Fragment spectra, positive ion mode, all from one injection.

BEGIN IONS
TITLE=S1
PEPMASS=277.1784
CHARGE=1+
277.178 999 C17H25O3+ precursor
149.023 252 C8H5O3+
123.080 240
109.101 202 C8H13+
121.101 197
95.086 176 C7H11+
107.086 154 C8H11+
133.101 147
217.122 141 C14H17O2+
119.086 120 C9H11+
END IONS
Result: Composition C17H25O3+; not identified further. Observed at 605 s.

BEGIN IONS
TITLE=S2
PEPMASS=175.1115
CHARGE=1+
175.111 999 C12H15O+ precursor
119.086 318 C9H11+
133.101 252
157.101 210 C12H13+
147.117 206 C11H15+
105.070 173 C8H9+
131.085 142 C10H11+
151.937 119
91.055 114 C7H7+
147.080 88 C10H11O+
END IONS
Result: Composition C12H15O+; not identified further. May be an in-source fragment. Observed at 606 s.

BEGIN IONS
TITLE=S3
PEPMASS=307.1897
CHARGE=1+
307.189 999 C18H27O4+ precursor
123.081 938
109.101 839 C8H13+
121.029 837 C7H5O2+
95.086 735 C7H11+
107.086 645 C8H11+
69.071 630 C5H9+
121.101 577
137.096 567
109.065 512 C7H9O+
END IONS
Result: Ion formula probably C18H27O4+. May be an in-source fragment. Observed at 607 s.

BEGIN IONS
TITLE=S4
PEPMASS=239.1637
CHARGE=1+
123.080 999
239.163 717 C14H23O3+ precursor
109.101 602 C8H13+
207.138 549 C13H19O2+
179.143 489 C12H19O+
109.065 453 C7H9O+
121.101 425
137.096 408
95.086 400 C7H11+
161.132 309 C12H17+
END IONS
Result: C14H23O3+; most likely C14H22O3 as [M+H]+. No structure assigned. Observed at 608 s.

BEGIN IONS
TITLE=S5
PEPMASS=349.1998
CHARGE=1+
349.198 999
123.080 603
109.101 493 C8H13+
121.101 411
95.086 389 C7H11+
81.070 340 C6H9+
107.086 315 C8H11+
69.071 312 C5H9+
137.096 309
113.060 307 C6H9O2+
END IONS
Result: Composition C20H29O5+; not identified further. Observed at 608 s.

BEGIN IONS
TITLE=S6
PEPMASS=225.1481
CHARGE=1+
151.111 999 C10H15O+
147.117 825 C11H15+
225.147 465 C13H21O3+ precursor
193.122 452 C12H17O2+
165.127 411 C11H17O+
109.065 359 C7H9O+
123.080 331
165.091 330 C10H13O2+
109.101 328 C8H13+
95.086 314 C7H11+
END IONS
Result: Composition C13H21O3+; not identified further. Observed at 609 s.
Possible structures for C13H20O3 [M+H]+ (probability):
  0.19 Methyl jasmonate, CCC=CCC1C(=O)CCC1CC(=O)OC
  0.81 other

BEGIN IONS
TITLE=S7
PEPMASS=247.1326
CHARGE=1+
247.132 999 C13H20NaO3+ precursor
105.070 423 C8H9+
187.111 310 C11H16NaO+
119.086 294 C9H11+
159.117 293
173.132 281
124.087 274
145.101 216
109.101 203 C8H13+
95.086 201 C7H11+
END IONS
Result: Composition C13H20NaO3+; not identified further. Another ion of the same compound would help confirm this. Observed at 609 s.

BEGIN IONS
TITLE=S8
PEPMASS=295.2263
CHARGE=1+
109.101 999 C8H13+
123.080 855
95.086 689 C7H11+
57.071 590 C4H9+
137.096 559
295.226 519 C18H31O3+ precursor
121.101 482
107.086 478 C8H11+
81.070 438 C6H9+
69.071 422 C5H9+
END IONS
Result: Composition C18H31O3+; not identified further. Observed at 610 s.

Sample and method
Listed for the study as a whole: Synechococcus, environmental samples
Mass spectrometer: Q Exactive
Method: Pos mode, MS2
Study: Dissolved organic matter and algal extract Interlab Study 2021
Keywords: Marine water, Phytoplankton
